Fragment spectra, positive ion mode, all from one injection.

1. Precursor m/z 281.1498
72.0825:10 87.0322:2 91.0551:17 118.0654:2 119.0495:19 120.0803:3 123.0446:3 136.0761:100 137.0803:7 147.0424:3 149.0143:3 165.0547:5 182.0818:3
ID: C14H21N2O4+; most likely C14H20N2O4 as [M+H]+. No structure assigned. Likely class: Carboxylic acids and derivatives. Observed at 0.6 min.
Candidates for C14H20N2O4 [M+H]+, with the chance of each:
- CCCC(N)C(=O)NC(Cc1ccc(O)cc1)C(=O)O, p=0.11
- Tyrosyl-Valine, CC(C)C(NC(=O)C(N)Cc1ccc(O)cc1)C(=O)O, p=0.05
- CCC(CN)C(=O)NC(Cc1ccc(O)cc1)C(=O)O, p=0.03
- other, p=0.81
Assigned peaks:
- 91.0551 C7H7+ loss of C7H14N2O4
- 119.0495 C8H7O+ loss of C6H14N2O3
- 136.0761 C8H10NO+ loss of C6H11NO3
- 165.0547 C9H9O3+ loss of C5H12N2O

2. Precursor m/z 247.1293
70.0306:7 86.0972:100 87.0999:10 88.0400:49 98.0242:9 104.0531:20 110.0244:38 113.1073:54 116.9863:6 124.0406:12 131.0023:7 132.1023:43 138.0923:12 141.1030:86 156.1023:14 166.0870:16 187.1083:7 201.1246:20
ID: Tentative: aspartylleucine (C10H18N2O5, [M+H]+), CC(C)CC(NC(=O)C(N)CC(=O)O)C(=O)O, or a close isomer. (Organic acids and derivatives / Carboxylic acids and derivatives). Observed at 0.7 min.
Assigned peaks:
- 86.0972 C5H12N+ loss of C5H7NO5
- 88.0400 C3H6NO2+ loss of C7H13NO3
- 98.0242 C4H4NO2+ loss of C6H15NO3
- 110.0244 C5H4NO2+ loss of C5H15NO3
- 113.1073 C6H13N2+ loss of C4H6O5
- 124.0406 C6H6NO2+ loss of C4H13NO3
- 132.1023 C6H14NO2+ loss of C4H5NO3
- 141.1030 C7H13N2O+ loss of C3H6O4
- 156.1023 C8H14NO2+ loss of C2H5NO3
- 166.0870 C9H12NO2+ loss of CH7NO3
- 187.1083 C8H15N2O3+ loss of C2H4O2
- 201.1246 C9H17N2O3+ loss of CH2O2

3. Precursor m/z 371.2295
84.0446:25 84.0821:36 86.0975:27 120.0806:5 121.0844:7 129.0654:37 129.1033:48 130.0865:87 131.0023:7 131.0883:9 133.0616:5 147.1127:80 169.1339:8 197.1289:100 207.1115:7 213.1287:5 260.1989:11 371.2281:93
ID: Ion formula C17H31N4O5+; adduct and structure open. Observed at 0.7 min.
Candidates, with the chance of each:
- Pyroglutamylisoleucyllysine, CCC(C)C(NC(=O)C1CCC(=O)N1)C(=O)NC(CCCCN)C(=O)O as [M+H]+, p=0.21
- PyroGlu-Leu-Lys, CC(C)CC(NC(=O)C1CCC(=O)N1)C(=O)NC(CCCCN)C(=O)O as [M+H]+, p=0.07
- glutamylisoleucyllysine, CCC(C)C(NC(=O)C(N)CCC(=O)O)C(=O)NC(CCCCN)C(=O)O as [M+H-H2O]+, p=0.04
- glutamylleucyllysine, CC(C)CC(NC(=O)C(N)CCC(=O)O)C(=O)NC(CCCCN)C(=O)O as [M+H-H2O]+, p=0.04
- other, p=0.64
Assigned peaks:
- 84.0446 C4H6NO+
- 86.0975 C5H12N+
- 120.0806 C8H10N+
- 129.0654 C5H9N2O2+
- 129.1033 C6H13N2O+
- 130.0865 C6H12NO2+
- 133.0616 C4H9N2O3+
- 147.1127 C6H15N2O2+
- 169.1339 C9H17N2O+
- 197.1289 C10H17N2O2+ loss of C7H14N2O3
- 213.1287 C15H17O+ loss of C2H14N4O4
- 371.2281 C17H31N4O5+ precursor

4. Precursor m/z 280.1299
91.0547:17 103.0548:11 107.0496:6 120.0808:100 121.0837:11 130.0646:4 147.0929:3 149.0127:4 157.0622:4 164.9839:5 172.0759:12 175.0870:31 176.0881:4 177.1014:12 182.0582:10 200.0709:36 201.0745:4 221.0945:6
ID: C13H17N3O4, [M+H]+: asparaginyl-phenylalanine or an isomer (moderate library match). NC(=O)CC(N)C(=O)NC(Cc1ccccc1)C(=O)O. Compound class: Carboxylic acids and derivatives. Observed at 0.9 min.
Assigned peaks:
- 91.0547 C7H7+ loss of C6H11N3O4
- 103.0548 C8H7+ loss of C5H11N3O4
- 107.0496 C7H7O+ loss of C6H11N3O3
- 120.0808 C8H10N+ loss of C5H8N2O4
- 147.0929 C9H11N2+ loss of C4H7NO4
- 157.0622 C6H9N2O3+ loss of C7H9NO
- 172.0759 C11H10NO+ loss of C2H8N2O3
- 175.0870 C10H11N2O+ loss of C3H7NO3
- 200.0709 C12H10NO2+ loss of CH8N2O2

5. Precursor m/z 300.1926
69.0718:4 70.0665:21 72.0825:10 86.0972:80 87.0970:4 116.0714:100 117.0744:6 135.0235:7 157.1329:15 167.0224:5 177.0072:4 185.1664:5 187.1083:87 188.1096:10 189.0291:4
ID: C14H26N3O4+; most likely C14H25N3O4 as [M+H]+. No structure assigned. Likely class: Carboxylic acids and derivatives. Observed at 0.9 min.
Candidates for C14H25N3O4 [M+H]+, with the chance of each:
- Ala-Ile-Pro, CCC(C)C(NC(=O)C(C)N)C(=O)N1CCCC1C(=O)O, p=0.50
- Ala-Leu-Pro, CC(C)CC(NC(=O)C(C)N)C(=O)N1CCCC1C(=O)O, p=0.04
- Leu-Ala-Pro, CC(C)CC(N)C(=O)NC(C)C(=O)N1CCCC1C(=O)O, p=0.03
- other, p=0.43
Assigned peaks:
- 86.0972 C5H12N+
- 116.0714 C5H10NO2+ loss of C9H16N2O2
- 185.1664 C10H21N2O+ loss of C4H5NO3
- 187.1083 C8H15N2O3+ loss of C6H11NO

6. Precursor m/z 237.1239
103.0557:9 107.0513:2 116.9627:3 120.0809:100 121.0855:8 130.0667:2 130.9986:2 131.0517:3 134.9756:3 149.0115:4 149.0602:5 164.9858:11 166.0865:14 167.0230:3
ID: C12H17N2O3+; most likely C12H16N2O3 as [M+H]+. No structure assigned. Observed at 1.0 min.
Candidates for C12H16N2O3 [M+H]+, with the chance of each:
- 2-(ethylcarbamoylamino)-3-phenylpropanoic acid, CCNC(=O)NC(Cc1ccccc1)C(=O)O, p=0.14
- Ala-phe, CC(N)C(=O)NC(Cc1ccccc1)C(=O)O, p=0.11
- beta-Ala-Phe, NCCC(=O)NC(Cc1ccccc1)C(=O)O, p=0.05
- other, p=0.70
Assigned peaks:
- 120.0809 C8H10N+ loss of C4H7NO3
- 149.0602 C9H9O2+ loss of C3H8N2O
- 166.0865 C9H12NO2+ loss of C3H5NO

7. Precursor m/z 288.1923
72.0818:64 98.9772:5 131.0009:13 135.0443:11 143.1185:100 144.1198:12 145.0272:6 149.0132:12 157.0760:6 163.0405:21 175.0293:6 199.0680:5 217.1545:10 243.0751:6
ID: C13H26N3O4+; most likely C13H25N3O4 as [M+H]+. No structure assigned. Observed at 1.0 min.
Candidates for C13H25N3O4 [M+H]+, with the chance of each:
- Ala-Val-Val, CC(N)C(=O)NC(C(=O)NC(C(=O)O)C(C)C)C(C)C, p=0.35
- Gly-Ile-Val, CCC(C)C(NC(=O)CN)C(=O)NC(C(=O)O)C(C)C, p=0.06
- Val-Ala-Val, CC(NC(=O)C(N)C(C)C)C(=O)NC(C(=O)O)C(C)C, p=0.06
- other, p=0.53
Assigned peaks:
- 72.0818 C4H10N+
- 135.0443 C8H7O2+ loss of C5H19N3O2
- 143.1185 C7H15N2O+ loss of C6H11NO3
- 157.0760 C10H9N2+ loss of C3H17NO4
- 217.1545 C10H21N2O3+ loss of C3H5NO

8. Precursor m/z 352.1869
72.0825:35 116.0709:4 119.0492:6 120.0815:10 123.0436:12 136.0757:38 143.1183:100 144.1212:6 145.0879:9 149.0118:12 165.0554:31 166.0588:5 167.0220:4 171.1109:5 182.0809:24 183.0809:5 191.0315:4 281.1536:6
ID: C17H26N3O5+; most likely C17H25N3O5 as [M+H]+. No structure assigned. Likely class: Polypeptides. Observed at 1.3 min.
Candidates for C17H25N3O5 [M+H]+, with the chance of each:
- Ala-Val-Tyr, CC(N)C(=O)NC(C(=O)NC(Cc1ccc(O)cc1)C(=O)O)C(C)C, p=0.51
- Val-Ala-Tyr, CC(NC(=O)C(N)C(C)C)C(=O)NC(Cc1ccc(O)cc1)C(=O)O, p=0.10
- Gly-Leu-Tyr, CC(C)CC(NC(=O)CN)C(=O)NC(Cc1ccc(O)cc1)C(=O)O, p=0.08
- other, p=0.31
Assigned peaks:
- 116.0709 C5H10NO2+
- 119.0492 C8H7O+
- 120.0815 C8H10N+
- 123.0436 C7H7O2+
- 136.0757 C8H10NO+
- 143.1183 C7H15N2O+
- 165.0554 C9H9O3+ loss of C8H17N3O2
- 182.0809 C9H12NO3+ loss of C8H14N2O2
- 183.0809 C13H11O+ loss of C4H15N3O4

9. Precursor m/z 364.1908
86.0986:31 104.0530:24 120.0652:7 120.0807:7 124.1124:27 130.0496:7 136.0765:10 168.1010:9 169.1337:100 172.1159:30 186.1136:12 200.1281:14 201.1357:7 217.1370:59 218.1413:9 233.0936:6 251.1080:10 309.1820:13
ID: C15H30N3O5S+; most likely C15H29N3O5S as [M+H]+. No structure assigned. Observed at 1.3 min.
Candidates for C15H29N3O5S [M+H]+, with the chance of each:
- Leu-Met-Thr, CSCCC(NC(=O)C(N)CC(C)C)C(=O)NC(C(=O)O)C(C)O, p=0.06
- Ile-Met-Thr, CCC(C)C(N)C(=O)NC(CCSC)C(=O)NC(C(=O)O)C(C)O, p=0.04
- other, p=0.90
Assigned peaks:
- 104.0530 C4H10NS+
- 120.0652 C4H10NO3+
- 120.0807 C8H10N+
- 124.1124 C8H14N+
- 130.0496 C5H8NO3+
- 136.0765 C8H10NO+
- 169.1337 C9H17N2O+ loss of C6H13NO4S
- 172.1159 C9H18NS+ loss of C6H12N2O5
- 186.1136 C9H16NO3+ loss of C6H14N2O2S
- 200.1281 C10H18NO3+ loss of C5H12N2O2S
- 217.1370 C10H21N2OS+ loss of C5H9NO4
- 251.1080 C9H19N2O4S+ loss of C6H11NO

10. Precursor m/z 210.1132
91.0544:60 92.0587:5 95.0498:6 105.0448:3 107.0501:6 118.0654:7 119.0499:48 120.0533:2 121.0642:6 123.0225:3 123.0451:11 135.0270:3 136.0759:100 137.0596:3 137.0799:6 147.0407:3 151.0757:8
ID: C11H15NO3, seen as [M+H]+; assigned to Tyrosine ethyl ester, CCOC(=O)C(N)Cc1ccc(O)cc1. Likely class: Carboxylic acids and derivatives. Observed at 1.4 min.
Candidates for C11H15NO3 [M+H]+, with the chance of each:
- Tyrosine ethyl ester, CCOC(=O)C(N)Cc1ccc(O)cc1, p=0.93
- other, p=0.07
Assigned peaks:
- 91.0544 C7H7+ benzyl/tropylium
- 95.0498 C6H7O+ (*c1ccc(O)cc1)
- 107.0501 C7H7O+ hydroxybenzyl
- 118.0654 C8H8N+ loss of C3H8O3
- 119.0499 C8H7O+ loss of C3H9NO2
- 123.0451 C7H7O2+ loss of C4H9NO
- 136.0759 C8H10NO+ tyrosine immonium
- 151.0757 C9H11O2+ loss of C2H5NO

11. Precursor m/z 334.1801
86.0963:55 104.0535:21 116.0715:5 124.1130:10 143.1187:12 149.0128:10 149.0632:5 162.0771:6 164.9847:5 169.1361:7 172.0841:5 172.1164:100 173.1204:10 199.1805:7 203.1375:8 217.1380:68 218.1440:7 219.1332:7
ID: C14H28N3O4S+; most likely C14H27N3O4S as [M+H]+. No structure assigned. Observed at 1.4 min.
Candidates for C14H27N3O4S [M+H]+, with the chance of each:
- Met-Leu-Ala, CSCCC(N)C(=O)NC(CC(C)C)C(=O)NC(C)C(=O)O, p=0.08
- Met-Ile-Ala, CCC(C)C(NC(=O)C(N)CCSC)C(=O)NC(C)C(=O)O, p=0.05
- other, p=0.87
Assigned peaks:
- 86.0963 C5H12N+
- 104.0535 C4H10NS+
- 116.0715 C5H10NO2+
- 124.1130 C8H14N+
- 143.1187 C7H15N2O+ loss of C7H13NO3S
- 149.0632 C6H13O2S+ loss of C8H15N3O2
- 162.0771 C6H12NO4+ loss of C8H16N2S
- 172.1164 C9H18NS+ loss of C5H10N2O4
- 199.1805 C11H23N2O+ loss of C3H5NO3S
- 217.1380 C10H21N2OS+ loss of C4H7NO3

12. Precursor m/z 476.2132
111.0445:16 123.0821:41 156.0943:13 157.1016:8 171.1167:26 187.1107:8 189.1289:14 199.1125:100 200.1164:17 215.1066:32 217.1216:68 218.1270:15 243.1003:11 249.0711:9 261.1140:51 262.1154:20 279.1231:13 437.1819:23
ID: C21H34NO11+; most likely C21H30O11 as [M+NH4]+. No structure assigned. Observed at 1.9 min.
Candidates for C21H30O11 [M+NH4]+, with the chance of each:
- CC(C=CC1(O)C2(C)CC(OC3OC(CO)C(O)C(O)C3O)CC1(C)C(=O)O2)=CC(=O)O, p=0.20
- CC1C(OC2OC(CO)C(O)C(O)C2O)CCC2(C)C(O)c3ccoc3C(O)(C(=O)O)C12, p=0.15
- CC(C=CC1(O)C2(C)CC(OCC3OC(O)C(O)C(O)C3O)CC1(C)C(=O)O2)=CC(=O)O, p=0.14
- other, p=0.51
Assigned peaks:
- 111.0445 C6H7O2+
- 156.0943 C12H12+•
- 157.1016 C12H13+
- 171.1167 C13H15+
- 189.1289 C13H17O+
- 199.1125 C14H15O+
- 215.1066 C14H15O2+
- 261.1140 C15H17O4+
- 279.1231 C15H19O5+ loss of C6H15NO6

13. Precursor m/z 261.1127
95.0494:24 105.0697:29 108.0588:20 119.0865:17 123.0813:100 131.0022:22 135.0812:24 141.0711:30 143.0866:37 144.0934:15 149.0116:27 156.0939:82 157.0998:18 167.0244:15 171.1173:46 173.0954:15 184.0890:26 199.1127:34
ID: Ion formula C15H17O4+; adduct and structure open. Observed at 1.9 min.
Assigned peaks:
- 95.0494 C6H7O+ loss of C9H10O3
- 105.0697 C8H9+ loss of C7H8O4
- 119.0865 C9H11+ loss of C6H6O4
- 123.0813 C8H11O+ loss of C7H6O3
- 135.0812 C9H11O+ loss of C6H6O3
- 141.0711 C11H9+ loss of C4H8O4
- 143.0866 C11H11+ loss of C4H6O4
- 144.0934 C11H12+•
- 156.0939 C12H12+•
- 171.1173 C13H15+ loss of C2H2O4
- 184.0890 C13H12O+•
- 199.1127 C14H15O+ loss of CH2O3

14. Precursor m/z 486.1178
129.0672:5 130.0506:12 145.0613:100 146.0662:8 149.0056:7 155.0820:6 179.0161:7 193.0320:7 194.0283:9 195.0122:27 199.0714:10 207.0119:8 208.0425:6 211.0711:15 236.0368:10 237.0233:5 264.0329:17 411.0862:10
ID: C19H24N3O10S+; most likely C19H23N3O10S as [M+H]+. No structure assigned. Likely class: Carboxylic acids and derivatives. Observed at 1.9 min.
Candidates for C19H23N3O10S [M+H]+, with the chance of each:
- NC(CCC(=O)NC(CSC(=Cc1ccc(O)c(O)c1)C(=O)O)C(=O)NCC(=O)O)C(=O)O, p=0.30
- NC(CCC(=O)NC(CSc1c(C=CC(=O)O)ccc(O)c1O)C(=O)NCC(=O)O)C(=O)O, p=0.18
- other, p=0.52
Assigned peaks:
- 129.0672 C5H9N2O2+
- 130.0506 C5H8NO3+
- 145.0613 C5H9N2O3+
- 149.0056 C8H5OS+
- 155.0820 C7H11N2O2+
- 179.0161 C9H7O2S+
- 193.0320 C10H9O2S+
- 194.0283 C9H8NO2S+
- 195.0122 C9H7O3S+
- 199.0714 C8H11N2O4+
- 207.0119 C10H7O3S+
- 208.0425 C10H10NO2S+
- 211.0711 C9H11N2O4+
- 237.0233 C11H9O4S+
- 264.0329 C12H10NO4S+
- 411.0862 C17H19N2O8S+ loss of C2H5NO2

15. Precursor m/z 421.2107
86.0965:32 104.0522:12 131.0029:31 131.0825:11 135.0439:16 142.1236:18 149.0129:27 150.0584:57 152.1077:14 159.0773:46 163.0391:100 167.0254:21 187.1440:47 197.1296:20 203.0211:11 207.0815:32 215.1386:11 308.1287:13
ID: C17H33N4O6S+; most likely C17H32N4O6S as [M+H]+. No structure assigned. Likely class: Polypeptides. Observed at 2.3 min.
Candidates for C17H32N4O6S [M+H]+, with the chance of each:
- CSCCC(NC(=O)CNC(=O)C(NC(=O)C(N)CC(C)C)C(C)O)C(=O)O (in silico), p=0.06
- CCC(C)C(N)C(=O)NC(C(=O)NCC(=O)NC(CCSC)C(=O)O)C(C)O (in silico), p=0.04
- other, p=0.90
Assigned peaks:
- 86.0965 C5H12N+
- 131.0825 C5H11N2O2+
- 135.0439 C8H7O2+
- 142.1236 C8H16NO+
- 150.0584 C5H12NO2S+
- 152.1077 C9H14NO+
- 159.0773 C6H11N2O3+
- 163.0391 C9H7O3+
- 187.1440 C9H19N2O2+
- 197.1296 C10H17N2O2+
- 215.1386 C10H19N2O3+
- 308.1287 C11H22N3O5S+ loss of C6H11NO

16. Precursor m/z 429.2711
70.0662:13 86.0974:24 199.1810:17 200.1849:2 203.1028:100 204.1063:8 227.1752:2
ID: C20H37N4O6+; most likely C20H36N4O6 as [M+H]+. No structure assigned. Likely class: Polypeptides. Observed at 2.3 min.
Assigned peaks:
- 70.0662 C4H8N+
- 86.0974 C5H12N+
- 199.1810 C11H23N2O+
- 203.1028 C8H15N2O4+

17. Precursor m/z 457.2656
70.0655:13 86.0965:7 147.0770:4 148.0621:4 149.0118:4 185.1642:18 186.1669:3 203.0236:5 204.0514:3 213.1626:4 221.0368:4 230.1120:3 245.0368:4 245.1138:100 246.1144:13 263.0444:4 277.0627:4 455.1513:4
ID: C21H37N4O7+; most likely C21H36N4O7 as [M+H]+. No structure assigned. Likely class: Polypeptides. Observed at 2.3 min.
Assigned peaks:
- 70.0655 C4H8N+
- 86.0965 C5H12N+
- 245.1138 C10H17N2O5+

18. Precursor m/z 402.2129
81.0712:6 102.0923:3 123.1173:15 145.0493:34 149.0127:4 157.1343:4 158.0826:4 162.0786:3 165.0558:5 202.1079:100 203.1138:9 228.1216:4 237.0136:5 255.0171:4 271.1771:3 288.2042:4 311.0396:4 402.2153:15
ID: C19H32NO8+; most likely C19H31NO8 as [M+H]+. No structure assigned. Likely class: Carboxylic acids and derivatives. Observed at 2.3 min.
Candidates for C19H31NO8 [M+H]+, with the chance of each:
- CC1(C)CC(OC(=O)CCC(=O)O)CC(C)(C)N1CCOC(=O)CCC(=O)O (in silico), p=0.22
- other, p=0.78
Assigned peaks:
- 123.1173 C9H15+
- 145.0493 C6H9O4+
- 158.0826 C7H12NO3+
- 165.0558 C9H9O3+
- 202.1079 C9H16NO4+
- 402.2153 C19H32NO8+ precursor

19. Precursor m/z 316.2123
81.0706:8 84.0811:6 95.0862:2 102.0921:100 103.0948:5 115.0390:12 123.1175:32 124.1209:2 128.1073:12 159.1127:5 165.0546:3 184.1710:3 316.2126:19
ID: C16H30NO5+; most likely C16H29NO5 as [M+H]+. No structure assigned. Observed at 2.3 min.
Candidates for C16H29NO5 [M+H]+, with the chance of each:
- COC(=O)CCC(=O)OCCN1C(C)(C)CC(O)CC1(C)C, p=0.11
- CC1(C)CC(OC(=O)CCCC(=O)O)CC(C)(C)N1CCO (in silico), p=0.03
- COC(=O)CCC(=O)OC1CC(C)(C)N(CCO)C(C)(C)C1 (in silico), p=0.03
- other, p=0.83
Assigned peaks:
- 81.0706 C6H9+
- 84.0811 C5H10N+
- 102.0921 C5H12NO+
- 115.0390 C5H7O3+
- 123.1175 C9H15+ loss of C7H15NO5
- 128.1073 C7H14NO+ loss of C9H16O4
- 316.2126 C16H30NO5+ precursor

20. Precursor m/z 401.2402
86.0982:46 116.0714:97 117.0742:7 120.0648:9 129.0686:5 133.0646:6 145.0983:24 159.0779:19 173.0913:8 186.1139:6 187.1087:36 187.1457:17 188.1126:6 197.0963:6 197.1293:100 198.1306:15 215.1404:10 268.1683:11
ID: C18H33N4O6+; most likely C18H32N4O6 as [M+H]+. No structure assigned. Observed at 2.4 min.
Candidates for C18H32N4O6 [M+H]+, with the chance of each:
- CC(C)CC(N)C(=O)NC(C(=O)NC(C)C(=O)N1CCCC1C(=O)O)C(C)O (in silico), p=0.13
- CCC(C)C(N)C(=O)NC(C(=O)NC(C)C(=O)N1CCCC1C(=O)O)C(C)O (in silico), p=0.06
- other, p=0.81
Assigned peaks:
- 116.0714 C5H10NO2+
- 133.0646 C9H9O+
- 145.0983 C6H13N2O2+
- 159.0779 C6H11N2O3+
- 186.1139 C9H16NO3+
- 187.1087 C8H15N2O3+
- 187.1457 C9H19N2O2+
- 197.0963 C14H13O+
- 197.1293 C10H17N2O2+
- 215.1404 C10H19N2O3+ loss of C8H14N2O3

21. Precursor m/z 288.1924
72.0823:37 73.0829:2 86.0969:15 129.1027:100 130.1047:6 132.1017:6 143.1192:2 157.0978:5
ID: C13H26N3O4+; most likely C13H25N3O4 as [M+H]+. No structure assigned. Likely class: Carboxylic acids and derivatives. Observed at 2.4 min.
Candidates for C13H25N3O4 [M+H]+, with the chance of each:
- Gly-Val-Leu, CC(C)CC(NC(=O)C(NC(=O)CN)C(C)C)C(=O)O, p=0.32
- Gly-Val-Ile, CCC(C)C(NC(=O)C(NC(=O)CN)C(C)C)C(=O)O, p=0.07
- other, p=0.61
Assigned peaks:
- 86.0969 C5H12N+
- 129.1027 C6H13N2O+ loss of C7H13NO3
- 132.1017 C6H14NO2+ loss of C7H12N2O2
- 157.0978 C7H13N2O2+ loss of C6H13NO2

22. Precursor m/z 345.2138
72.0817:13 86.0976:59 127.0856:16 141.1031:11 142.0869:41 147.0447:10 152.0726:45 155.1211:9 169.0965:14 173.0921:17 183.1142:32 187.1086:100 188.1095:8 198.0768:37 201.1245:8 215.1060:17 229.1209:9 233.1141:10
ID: C15H29N4O5+; most likely C15H28N4O5 as [M+H]+. No structure assigned. Observed at 2.5 min.
Assigned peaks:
- 72.0817 C4H10N+
- 86.0976 C5H12N+
- 141.1031 C7H13N2O+
- 142.0869 C7H12NO2+
- 147.0447 C9H7O2+ loss of C6H22N4O3
- 173.0921 C7H13N2O3+ loss of C8H16N2O2
- 183.1142 C9H15N2O2+ loss of C6H14N2O3
- 187.1086 C8H15N2O3+ loss of C7H14N2O2
- 198.0768 C9H12NO4+ loss of C6H17N3O
- 201.1245 C9H17N2O3+ loss of C6H12N2O2
- 215.1060 C12H13N3O+•
- 233.1141 C9H17N2O5+ loss of C6H12N2

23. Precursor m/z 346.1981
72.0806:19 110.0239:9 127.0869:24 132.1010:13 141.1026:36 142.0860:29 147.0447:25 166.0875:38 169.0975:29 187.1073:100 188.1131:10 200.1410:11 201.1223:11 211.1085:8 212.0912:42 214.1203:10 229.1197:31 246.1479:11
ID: C15H28N3O6+; most likely C15H27N3O6 as [M+H]+. No structure assigned. Observed at 2.5 min.
Assigned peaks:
- 72.0806 C4H10N+
- 110.0239 C5H4NO2+
- 127.0869 C6H11N2O+
- 141.1026 C7H13N2O+
- 142.0860 C7H12NO2+
- 147.0447 C9H7O2+ loss of C6H21N3O4
- 166.0875 C9H12NO2+ loss of C6H16N2O4
- 169.0975 C8H13N2O2+ loss of C7H15NO4
- 187.1073 C8H15N2O3+ loss of C7H13NO3
- 200.1410 C9H18N3O2+ loss of C6H10O4
- 211.1085 C10H15N2O3+ loss of C5H13NO3
- 214.1203 C9H16N3O3+ loss of C6H12O3
- 229.1197 C10H17N2O4+ loss of C5H11NO2

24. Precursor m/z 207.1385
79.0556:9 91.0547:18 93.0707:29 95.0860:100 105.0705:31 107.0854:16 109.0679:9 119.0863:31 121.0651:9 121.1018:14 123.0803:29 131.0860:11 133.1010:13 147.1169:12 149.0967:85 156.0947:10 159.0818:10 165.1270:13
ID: Ion formula C13H19O2+; adduct and structure open. Observed at 2.8 min.
Assigned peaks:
- 91.0547 C7H7+ loss of C6H12O2
- 93.0707 C7H9+ loss of C6H10O2
- 95.0860 C7H11+ loss of C6H8O2
- 105.0705 C8H9+ loss of C5H10O2
- 107.0854 C8H11+ loss of C5H8O2
- 119.0863 C9H11+ loss of C4H8O2
- 121.0651 C8H9O+ loss of C5H10O
- 121.1018 C9H13+ loss of C4H6O2
- 123.0803 C8H11O+ loss of C5H8O
- 131.0860 C10H11+ loss of C3H8O2
- 133.1010 C10H13+ loss of C3H6O2
- 147.1169 C11H15+ loss of C2H4O2
- 149.0967 C10H13O+ loss of C3H6O
- 156.0947 C12H12+•
- 159.0818 C11H11O+ loss of C2H8O
- 165.1270 C11H17O+ loss of C2H2O

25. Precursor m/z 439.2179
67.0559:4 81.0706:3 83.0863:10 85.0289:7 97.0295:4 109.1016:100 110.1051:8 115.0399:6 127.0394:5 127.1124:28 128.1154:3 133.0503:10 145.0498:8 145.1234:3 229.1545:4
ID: C19H35O11+; most likely C19H34O11 as [M+H]+. No structure assigned. Likely class: Fatty Acyls. Observed at 2.9 min.
Assigned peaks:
- 83.0863 C6H11+
- 85.0289 C4H5O2+
- 109.1016 C8H13+
- 115.0399 C5H7O3+
- 127.0394 C6H7O3+
- 127.1124 C8H15O+
- 133.0503 C5H9O4+
- 145.0498 C6H9O4+

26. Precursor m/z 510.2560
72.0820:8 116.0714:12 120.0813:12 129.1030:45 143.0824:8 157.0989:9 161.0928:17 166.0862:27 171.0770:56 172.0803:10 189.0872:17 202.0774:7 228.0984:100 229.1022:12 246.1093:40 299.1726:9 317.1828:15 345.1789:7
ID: C23H36N5O8+; most likely C23H35N5O8 as [M+H]+. No structure assigned. Likely class: Polypeptides. Observed at 2.9 min.
Candidates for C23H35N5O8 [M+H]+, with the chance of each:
- CC(C)C(NC(=O)CNC(=O)C(NC(=O)C(N)CO)C(C)O)C(=O)NC(Cc1ccccc1)C(=O)O (in silico), p=0.15
- other, p=0.85
Assigned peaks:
- 116.0714 C5H10NO2+
- 120.0813 C8H10N+
- 129.1030 C6H13N2O+
- 143.0824 C6H11N2O2+
- 161.0928 C6H13N2O3+
- 166.0862 C9H12NO2+
- 171.0770 C7H11N2O3+
- 189.0872 C7H13N2O4+
- 228.0984 C9H14N3O4+
- 246.1093 C9H16N3O5+
- 317.1828 C13H25N4O5+ loss of C10H11NO3
- 345.1789 C14H25N4O6+ loss of C9H11NO2

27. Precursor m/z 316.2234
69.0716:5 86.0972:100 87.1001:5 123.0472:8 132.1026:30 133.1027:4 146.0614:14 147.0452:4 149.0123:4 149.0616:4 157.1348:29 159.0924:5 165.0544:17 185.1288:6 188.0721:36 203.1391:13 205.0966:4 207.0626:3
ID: C15H30N3O4+; most likely C15H29N3O4 as [M+H]+. No structure assigned. Observed at 3.0 min.
Candidates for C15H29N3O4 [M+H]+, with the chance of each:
- Leu-Ala-Leu, CC(C)CC(N)C(=O)NC(C)C(=O)NC(CC(C)C)C(=O)O, p=0.13
- Leu-Ala-Ile, CCC(C)C(NC(=O)C(C)NC(=O)C(N)CC(C)C)C(=O)O, p=0.04
- Ile-Ala-Leu, CCC(C)C(N)C(=O)NC(C)C(=O)NC(CC(C)C)C(=O)O, p=0.04
- Ile-Ala-Ile, CCC(C)C(N)C(=O)NC(C)C(=O)NC(C(=O)O)C(C)CC, p=0.03
- other, p=0.76
Assigned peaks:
- 86.0972 C5H12N+
- 132.1026 C6H14NO2+ loss of C9H16N2O2
- 146.0614 C9H8NO+ loss of C6H22N2O3
- 157.1348 C8H17N2O+ loss of C7H13NO3
- 159.0924 C10H11N2+ loss of C5H19NO4
- 165.0544 C9H9O3+ loss of C6H21N3O
- 185.1288 C9H17N2O2+ loss of C6H13NO2
- 203.1391 C9H19N2O3+ loss of C6H11NO

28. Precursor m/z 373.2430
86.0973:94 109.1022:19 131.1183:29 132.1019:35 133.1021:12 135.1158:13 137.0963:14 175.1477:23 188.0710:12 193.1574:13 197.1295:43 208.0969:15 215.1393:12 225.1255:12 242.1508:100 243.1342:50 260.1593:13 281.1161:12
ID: C17H33N4O5+; most likely C17H32N4O5 as [M+H]+. No structure assigned. Observed at 3.0 min.
Assigned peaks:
- 86.0973 C5H12N+
- 109.1022 C8H13+
- 131.1183 C6H15N2O+
- 132.1019 C6H14NO2+
- 133.1021 C10H13+
- 137.0963 C9H13O+
- 175.1477 C13H19+ loss of C4H14N4O5
- 188.0710 C11H10NO2+ loss of C6H23N3O3
- 193.1574 C11H19N3+•
- 197.1295 C10H17N2O2+ loss of C7H16N2O3
- 215.1393 C10H19N2O3+ loss of C7H14N2O2
- 225.1255 C11H17N2O3+ loss of C6H16N2O2
- 242.1508 C11H20N3O3+ loss of C6H13NO2
- 243.1342 C11H19N2O4+ loss of C6H14N2O

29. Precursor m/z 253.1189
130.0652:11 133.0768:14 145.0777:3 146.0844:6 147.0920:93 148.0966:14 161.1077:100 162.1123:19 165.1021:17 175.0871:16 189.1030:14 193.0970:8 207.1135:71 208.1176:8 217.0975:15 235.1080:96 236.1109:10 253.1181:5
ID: C12H17N2O4+; most likely C12H16N2O4 as [M+H]+. No structure assigned. Likely class: Diazines. Observed at 3.1 min.
Candidates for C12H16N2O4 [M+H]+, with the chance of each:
- 3-ethyl-2,5-pyrazinedipropanoic acid, CCc1nc(CCC(=O)O)cnc1CCC(=O)O, p=0.43
- Cc1nc(CCC(=O)O)c(C)nc1CCC(=O)O, p=0.11
- O=C(O)CCCc1cnc(CCCC(=O)O)cn1 (in silico), p=0.03
- other, p=0.43
Assigned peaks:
- 130.0652 C9H8N+ loss of C3H9NO4
- 133.0768 C8H9N2+ loss of C4H8O4
- 147.0920 C9H11N2+ loss of C3H6O4
- 161.1077 C10H13N2+ loss of C2H4O4
- 165.1021 C9H13N2O+ loss of C3H4O3
- 175.0871 C10H11N2O+ loss of C2H6O3
- 189.1030 C11H13N2O+ loss of CH2O2 + H2O
- 193.0970 C10H13N2O2+ loss of C2H4O2
- 207.1135 C11H15N2O2+ loss of CH2O2
- 217.0975 C12H13N2O2+ loss of 2 H2O
- 235.1080 C12H15N2O3+ loss of H2O
- 253.1181 C12H17N2O4+ precursor

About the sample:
Sample origin: Malus domestica
MS platform: maXis
Study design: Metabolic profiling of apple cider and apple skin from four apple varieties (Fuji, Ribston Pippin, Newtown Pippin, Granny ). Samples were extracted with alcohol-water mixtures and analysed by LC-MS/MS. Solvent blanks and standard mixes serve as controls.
Strain: Ribston Pippin
Material: apple cider
Keywords: apple cider
